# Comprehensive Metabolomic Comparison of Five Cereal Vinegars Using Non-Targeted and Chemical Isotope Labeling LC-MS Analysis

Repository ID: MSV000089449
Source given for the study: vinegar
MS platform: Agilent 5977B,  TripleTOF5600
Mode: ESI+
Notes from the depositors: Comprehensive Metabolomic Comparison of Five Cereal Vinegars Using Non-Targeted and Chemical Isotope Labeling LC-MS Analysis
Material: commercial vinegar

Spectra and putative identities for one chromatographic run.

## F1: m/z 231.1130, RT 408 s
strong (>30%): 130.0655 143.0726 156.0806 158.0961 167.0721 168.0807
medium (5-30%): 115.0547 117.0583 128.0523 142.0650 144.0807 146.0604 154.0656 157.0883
[M+H]+ of Tetrahydroharman-3-carboxylic acid (C13H14N2O2); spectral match. CC1NC(C(=O)O)Cc2c1[nH]c1ccccc21 Isomers are not excluded. Class: Alkaloids and derivatives > Harmala alkaloids.
Peaks:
115.0547: C9H7+
117.0583: C8H7N+•
130.0655: C9H8N+ indolylmethyl (quinolinium)
142.0650: C10H8N+ (loss of C3H7NO2)
143.0726: C10H9N+•
144.0807: C10H10N+ (loss of C3H5NO2)
146.0604: C9H8NO+ (loss of C4H7NO)
154.0656: C11H8N+ (loss of C2H7NO2)
156.0806: C11H10N+ (loss of C2H5NO2)
157.0883: C11H11N+•
158.0961: C11H12N+ (loss of C2H3NO2)
168.0807: C12H10N+ (loss of CH5NO2)

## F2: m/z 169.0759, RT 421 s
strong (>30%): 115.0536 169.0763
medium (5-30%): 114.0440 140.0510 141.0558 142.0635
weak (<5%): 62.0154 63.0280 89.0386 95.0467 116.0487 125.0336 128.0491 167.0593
Ion formula C11H9N2+; adduct and structure open. This ion alone may not settle the call. Confidence 0.96.
Peaks:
89.0386: C7H5+ (loss of C4H4N2)
115.0536: C9H7+ (loss of C2H2N2)
116.0487: C8H6N+ (loss of C3H3N)
169.0763: precursor

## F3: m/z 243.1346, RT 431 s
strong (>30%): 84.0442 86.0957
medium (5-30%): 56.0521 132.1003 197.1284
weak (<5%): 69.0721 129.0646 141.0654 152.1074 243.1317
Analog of Pyroglutamylvaline (CC(C)C(NC(=O)C1CCC(=O)N1)C(=O)O); mass difference +14.0157, +CH2. That gives C11H18N2O4 ([M+H]+). Suggests one more CH2 (methylated form or homolog). The scaffold is a hypothesis.
Peaks:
84.0442: C4H6NO+
86.0957: C5H12N+
152.1074: C9H14NO+ (loss of C2H5NO3)
197.1284: C10H17N2O2+ (loss of CH2O2)
243.1317: precursor

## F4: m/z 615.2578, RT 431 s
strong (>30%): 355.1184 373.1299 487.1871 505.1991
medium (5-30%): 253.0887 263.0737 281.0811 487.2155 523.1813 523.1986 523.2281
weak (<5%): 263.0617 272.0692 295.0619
Unassigned.

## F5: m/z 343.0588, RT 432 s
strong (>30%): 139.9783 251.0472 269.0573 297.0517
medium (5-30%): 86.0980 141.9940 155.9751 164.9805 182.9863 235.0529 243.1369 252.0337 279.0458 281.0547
No annotation.

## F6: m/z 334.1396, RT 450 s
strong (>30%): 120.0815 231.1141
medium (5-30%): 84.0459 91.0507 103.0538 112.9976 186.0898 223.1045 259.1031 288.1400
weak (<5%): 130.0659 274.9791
Ion formula C16H20N3O5+; adduct and structure open. Class: Polypeptides. Confidence 0.99.
Peaks:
91.0507: C2H7N2O2+
103.0538: C8H7+
112.9976: C3HN2O3+
120.0815: C8H10N+
231.1141: C13H15N2O2+

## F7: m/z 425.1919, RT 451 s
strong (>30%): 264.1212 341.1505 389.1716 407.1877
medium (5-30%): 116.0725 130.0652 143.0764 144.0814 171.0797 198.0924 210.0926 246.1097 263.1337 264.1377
Likely formula C20H28N2O8 ([M+H]+, ion C20H29N2O8+). Class: Carboxylic acids and derivatives. Confidence 0.93.
Peaks:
130.0652: C9H8N+
144.0814: C10H10N+
171.0797: C12H11O+
198.0924: C13H12NO+
210.0926: C14H12NO+
341.1505: C19H21N2O4+ (loss of CH8O4)
389.1716: C20H25N2O6+ (loss of 2 H2O)
Candidates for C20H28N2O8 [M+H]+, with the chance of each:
O=C(CNC(Cc1ccccc1)C(=O)N1CCCC1C(=O)O)C(O)C(O)C(O)CO (in silico): 0.13
O=C(O)C1CCCN1C(=O)C(Cc1ccccc1)NCC1(O)OC(CO)C(O)C1O (in silico): 0.04
something else: 0.83

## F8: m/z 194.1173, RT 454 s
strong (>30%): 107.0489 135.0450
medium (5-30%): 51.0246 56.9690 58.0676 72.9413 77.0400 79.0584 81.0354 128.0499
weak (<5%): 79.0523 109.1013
Ion formula C11H16NO2+; adduct and structure open. Confidence 1.00.
Peaks:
107.0489: C7H7O+ (loss of C4H9NO)
109.1013: C8H13+ (loss of C3H3NO2)
128.0499: C9H6N+ (loss of C2H10O2)
135.0450: C8H7O2+ (loss of C3H9N)

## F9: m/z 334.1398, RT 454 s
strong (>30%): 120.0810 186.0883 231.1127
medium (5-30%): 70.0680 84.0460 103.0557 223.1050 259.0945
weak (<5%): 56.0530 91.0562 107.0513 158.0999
Ion formula C16H20N3O5+; adduct and structure open. Class: Polypeptides. Confidence 0.99.
Peaks:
120.0810: C8H10N+
186.0883: C7H12N3O3+
231.1127: C13H15N2O2+

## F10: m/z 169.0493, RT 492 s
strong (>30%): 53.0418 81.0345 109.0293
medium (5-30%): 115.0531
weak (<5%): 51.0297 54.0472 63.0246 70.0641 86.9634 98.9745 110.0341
Ion formula C8H9O4+; adduct and structure open. This ion alone may not settle the call. Confidence 0.98.
Peaks:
81.0345: C5H5O+ (loss of C3H4O3)
109.0293: C6H5O2+ (loss of C2H4O2)

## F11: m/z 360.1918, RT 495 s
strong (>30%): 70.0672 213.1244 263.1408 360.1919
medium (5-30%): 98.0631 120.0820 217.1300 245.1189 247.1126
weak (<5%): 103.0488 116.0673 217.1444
Likely formula C19H25N3O4 ([M+H]+, ion C19H26N3O4+). Class: Polypeptides. Confidence 0.94.
Peaks:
213.1244: C10H17N2O3+
245.1189: C15H17O3+
247.1126: C18H15O+
263.1408: C14H19N2O3+ (loss of C5H7NO)
360.1919: precursor
Candidates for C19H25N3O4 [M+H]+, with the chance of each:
Pro-Pro-Phe, O=C(O)C(Cc1ccccc1)NC(=O)C1CCCN1C(=O)C1CCCN1: 0.44
something else: 0.56

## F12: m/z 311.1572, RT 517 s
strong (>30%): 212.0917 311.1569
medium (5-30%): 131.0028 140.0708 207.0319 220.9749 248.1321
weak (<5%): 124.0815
Likely formula C13H24N2O5 ([M+Na]+, ion C13H24N2NaO5+). Confidence 0.92.
Peaks:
140.0708: C7H10NO2+
212.0917: C10H14NO4+ (loss of C3H10NNaO)
311.1569: precursor

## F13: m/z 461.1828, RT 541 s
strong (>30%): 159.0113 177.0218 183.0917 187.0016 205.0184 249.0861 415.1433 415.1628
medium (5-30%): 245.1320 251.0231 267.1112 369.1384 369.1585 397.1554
Unknown.

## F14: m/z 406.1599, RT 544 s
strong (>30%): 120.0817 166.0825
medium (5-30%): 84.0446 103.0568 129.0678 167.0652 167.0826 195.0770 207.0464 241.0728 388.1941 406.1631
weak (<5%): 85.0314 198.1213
Ion formula C19H24N3O7+; adduct and structure open. Confidence 1.00.
Peaks:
84.0446: C4H6NO+
120.0817: C8H10N+
166.0825: C4H12N3O4+
167.0826: C8H11N2O2+
195.0770: C9H11N2O3+
241.0728: C14H11NO3+•
406.1631: precursor

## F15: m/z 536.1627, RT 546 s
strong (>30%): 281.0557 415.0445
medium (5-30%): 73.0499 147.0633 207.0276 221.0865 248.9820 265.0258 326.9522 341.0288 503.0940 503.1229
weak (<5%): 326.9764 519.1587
No annotation.

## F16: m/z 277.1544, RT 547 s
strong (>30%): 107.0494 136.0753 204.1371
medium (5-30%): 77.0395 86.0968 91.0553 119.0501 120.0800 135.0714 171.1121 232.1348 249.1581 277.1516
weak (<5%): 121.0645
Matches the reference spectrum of Cyclo(Tyr-Leu). Formula C15H20N2O3, ion [M+H]+, structure CC(C)CC1NC(=O)C(Cc2ccc(O)cc2)NC1=O. No standard was run, so an isomer is possible. (Organic acids and derivatives > Carboxylic acids and derivatives).
Peaks:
86.0968: C5H12N+
91.0553: C7H7+
107.0494: C7H7O+
119.0501: C8H7O+
121.0645: C8H9O+
136.0753: C8H10NO+
232.1348: C14H18NO2+ (loss of CH3NO)

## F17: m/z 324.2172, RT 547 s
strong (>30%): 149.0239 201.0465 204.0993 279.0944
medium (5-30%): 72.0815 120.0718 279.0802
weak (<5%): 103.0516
Ion formula C18H30NO4+; adduct and structure open. Class: Benzene and substituted derivatives. Confidence 0.94.
Peaks:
149.0239: C8H5O3+

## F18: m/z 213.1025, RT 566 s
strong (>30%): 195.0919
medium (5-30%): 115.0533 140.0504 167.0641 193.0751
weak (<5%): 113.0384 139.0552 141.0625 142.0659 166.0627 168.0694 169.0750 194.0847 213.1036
Likely formula C13H12N2O ([M+H]+, ion C13H13N2O+). Class: Harmala alkaloids. Confidence 1.00.
Peaks:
140.0504: C10H6N+ (loss of C3H7NO)
195.0919: C13H11N2+ (loss of H2O)
213.1036: precursor
Candidates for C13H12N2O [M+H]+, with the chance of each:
Cordysinin C, CC(O)c1nccc2c1[nH]c1ccccc12: 0.49
2-(9H-beta-Carbolin-1-yl)ethanol, OCCc1nccc2c1[nH]c1ccccc12: 0.07
2-(1H-perimidin-2-yl)ethanol, OCCC1=Nc2cccc3cccc(c23)N1: 0.06
1-(1H-perimidin-2-yl)ethanol, CC(O)C1=Nc2cccc3cccc(c23)N1: 0.05
something else: 0.33

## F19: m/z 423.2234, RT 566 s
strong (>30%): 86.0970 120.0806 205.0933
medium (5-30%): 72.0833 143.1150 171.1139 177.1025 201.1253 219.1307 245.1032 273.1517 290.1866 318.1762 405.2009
Likely formula C20H30N4O6 ([M+H]+, ion C20H31N4O6+). Class: Polypeptides. Confidence 0.98.
Peaks:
86.0970: C5H12N+
120.0806: C8H10N+
171.1139: C8H15N2O2+
177.1025: C10H13N2O+
205.0933: C6H13N4O4+
290.1866: C16H24N3O2+
Candidates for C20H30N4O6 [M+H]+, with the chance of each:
CCC(C)C(NC(=O)CNC(=O)C(N)Cc1ccccc1)C(=O)NC(CO)C(=O)O (in silico): 0.15
something else: 0.85

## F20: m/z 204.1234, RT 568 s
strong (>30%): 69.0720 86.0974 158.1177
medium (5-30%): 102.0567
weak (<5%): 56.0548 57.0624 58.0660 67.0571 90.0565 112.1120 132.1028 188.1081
Ion formula C9H18NO4+; adduct and structure open. Class: Carboxylic acids and derivatives. Confidence 1.00.
Peaks:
86.0974: C5H12N+
158.1177: C8H16NO2+ (loss of CH2O2)

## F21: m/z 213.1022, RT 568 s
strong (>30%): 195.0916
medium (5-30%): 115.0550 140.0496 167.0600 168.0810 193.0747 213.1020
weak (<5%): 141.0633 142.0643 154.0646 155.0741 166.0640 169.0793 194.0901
Likely formula C13H12N2O ([M+H]+, ion C13H13N2O+). Class: Harmala alkaloids. Confidence 1.00.
Peaks:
115.0550: C9H7+ (loss of C4H6N2O)
140.0496: C10H6N+ (loss of C3H7NO)
167.0600: C11H7N2+ (loss of C2H6O)
168.0810: C12H10N+ (loss of CH3NO)
195.0916: C13H11N2+ (loss of H2O)
213.1020: precursor
Candidates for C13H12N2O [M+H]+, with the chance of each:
Cordysinin C, CC(O)c1nccc2c1[nH]c1ccccc12: 0.49
2-(9H-beta-Carbolin-1-yl)ethanol, OCCc1nccc2c1[nH]c1ccccc12: 0.07
2-(1H-perimidin-2-yl)ethanol, OCCC1=Nc2cccc3cccc(c23)N1: 0.06
1-(1H-perimidin-2-yl)ethanol, CC(O)C1=Nc2cccc3cccc(c23)N1: 0.05
something else: 0.33

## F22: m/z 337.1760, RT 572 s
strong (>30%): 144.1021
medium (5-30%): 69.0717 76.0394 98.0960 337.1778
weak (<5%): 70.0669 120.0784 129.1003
Likely formula C17H24N2O5 ([M+H]+, ion C17H25N2O5+). Class: Carboxylic acids and derivatives. Confidence 1.00.
Peaks:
76.0394: C2H6NO2+
98.0960: C6H12N+
144.1021: C7H14NO2+
337.1778: precursor
Candidates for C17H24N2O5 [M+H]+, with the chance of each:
CCC(C)C(NCC(=O)O)C(=O)NC(Cc1ccccc1)C(=O)O (in silico): 0.16
something else: 0.84

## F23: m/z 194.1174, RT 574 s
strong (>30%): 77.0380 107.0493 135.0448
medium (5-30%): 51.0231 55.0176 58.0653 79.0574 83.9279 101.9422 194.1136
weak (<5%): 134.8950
Ion formula C11H16NO2+; adduct and structure open. Confidence 1.00.
Peaks:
51.0231: C4H3+
55.0176: C3H3O+
58.0653: C3H8N+
77.0380: C6H5+
107.0493: C7H7O+ (loss of C4H9NO)
135.0448: C8H7O2+ (loss of C3H9N)

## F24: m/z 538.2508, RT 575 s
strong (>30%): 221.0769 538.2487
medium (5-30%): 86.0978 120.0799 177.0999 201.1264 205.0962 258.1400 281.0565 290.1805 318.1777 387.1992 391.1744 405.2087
Likely formula C24H35N5O9 ([M+H]+, ion C24H36N5O9+). Class: Polypeptides. Confidence 0.97.
Peaks:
201.1264: C12H15N3+•
205.0962: C9H11N5O+•
221.0769: C7H13N2O6+
258.1400: C6H20N5O6+
281.0565: C15H9N2O4+
318.1777: C12H24N5O5+
387.1992: C17H29N3O7+•
538.2487: precursor

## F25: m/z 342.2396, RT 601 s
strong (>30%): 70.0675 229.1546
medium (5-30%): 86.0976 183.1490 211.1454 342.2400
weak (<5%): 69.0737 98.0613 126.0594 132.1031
Level 2: diprotin A | C17H31N3O4 | [M+H]+ | CCC(C)C(N)C(=O)N1CCCC1C(=O)NC(C(=O)O)C(C)CC Regioisomers cannot be ruled out by MS2. (Organic acids and derivatives > Carboxylic acids and derivatives).
Peaks:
132.1031: C6H14NO2+
183.1490: C10H19N2O+
211.1454: C11H19N2O2+
229.1546: C11H21N2O3+
342.2400: precursor

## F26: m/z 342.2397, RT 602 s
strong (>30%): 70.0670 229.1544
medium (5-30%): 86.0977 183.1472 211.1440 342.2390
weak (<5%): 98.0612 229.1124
Level 2: diprotin A | C17H31N3O4 | [M+H]+ | CCC(C)C(N)C(=O)N1CCCC1C(=O)NC(C(=O)O)C(C)CC Stereochemistry is not determined. Belongs to Organic acids and derivatives / Carboxylic acids and derivatives.
Peaks:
98.0612: C5H8NO+
211.1440: C11H19N2O2+
229.1544: C11H21N2O3+
342.2390: precursor

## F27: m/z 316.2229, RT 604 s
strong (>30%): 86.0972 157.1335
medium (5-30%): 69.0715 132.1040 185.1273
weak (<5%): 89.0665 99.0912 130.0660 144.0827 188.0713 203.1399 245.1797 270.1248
Likely formula C15H29N3O4 ([M+H]+, ion C15H30N3O4+). Confidence 0.98.
Peaks:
86.0972: C5H12N+
157.1335: C8H17N2O+
Candidates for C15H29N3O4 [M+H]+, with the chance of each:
Ala-Ile-Ile, CCC(C)C(NC(=O)C(NC(=O)C(C)N)C(C)CC)C(=O)O: 0.08
Ala-Ile-Leu, CCC(C)C(NC(=O)C(C)N)C(=O)NC(CC(C)C)C(=O)O: 0.06
Ala-Leu-Ile, CCC(C)C(NC(=O)C(CC(C)C)NC(=O)C(C)N)C(=O)O: 0.05
Ala-Leu-Leu, CC(C)CC(NC(=O)C(CC(C)C)NC(=O)C(C)N)C(=O)O: 0.03
something else: 0.78

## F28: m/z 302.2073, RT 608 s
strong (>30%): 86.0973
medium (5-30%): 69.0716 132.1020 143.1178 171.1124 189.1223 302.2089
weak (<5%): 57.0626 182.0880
Likely formula C14H27N3O4 ([M+H]+, ion C14H28N3O4+). Confidence 0.97.
Peaks:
86.0973: C5H12N+
132.1020: C6H14NO2+
143.1178: C7H15N2O+
171.1124: C8H15N2O2+
302.2089: precursor
Candidates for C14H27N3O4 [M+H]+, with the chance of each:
CC(C)CC(N)C(=O)NCC(=O)NC(CC(C)C)C(=O)O: 0.13
Leu-Gly-Ile, CCC(C)C(NC(=O)CNC(=O)C(N)CC(C)C)C(=O)O: 0.08
Ile-Gly-Leu, CCC(C)C(N)C(=O)NCC(=O)NC(CC(C)C)C(=O)O: 0.07
Ile-Gly-Ile, CCC(C)C(N)C(=O)NCC(=O)NC(C(=O)O)C(C)CC: 0.05
something else: 0.67

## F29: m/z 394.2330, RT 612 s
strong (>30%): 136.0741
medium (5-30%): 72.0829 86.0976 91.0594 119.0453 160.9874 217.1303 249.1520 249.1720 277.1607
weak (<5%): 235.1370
Likely formula C20H31N3O5 ([M+H]+, ion C20H32N3O5+). Confidence 0.97.
Peaks:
86.0976: C5H12N+
119.0453: C3H7N2O3+
249.1520: C18H19N+•

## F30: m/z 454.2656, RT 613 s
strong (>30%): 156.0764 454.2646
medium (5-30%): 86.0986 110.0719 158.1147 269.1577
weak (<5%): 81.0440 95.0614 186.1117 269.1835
Likely formula C21H35N5O6 ([M+H]+, ion C21H36N5O6+). Confidence 0.94.
Peaks:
110.0719: C5H8N3+
156.0764: C6H10N3O2+
269.1835: C9H25N4O5+
454.2646: precursor
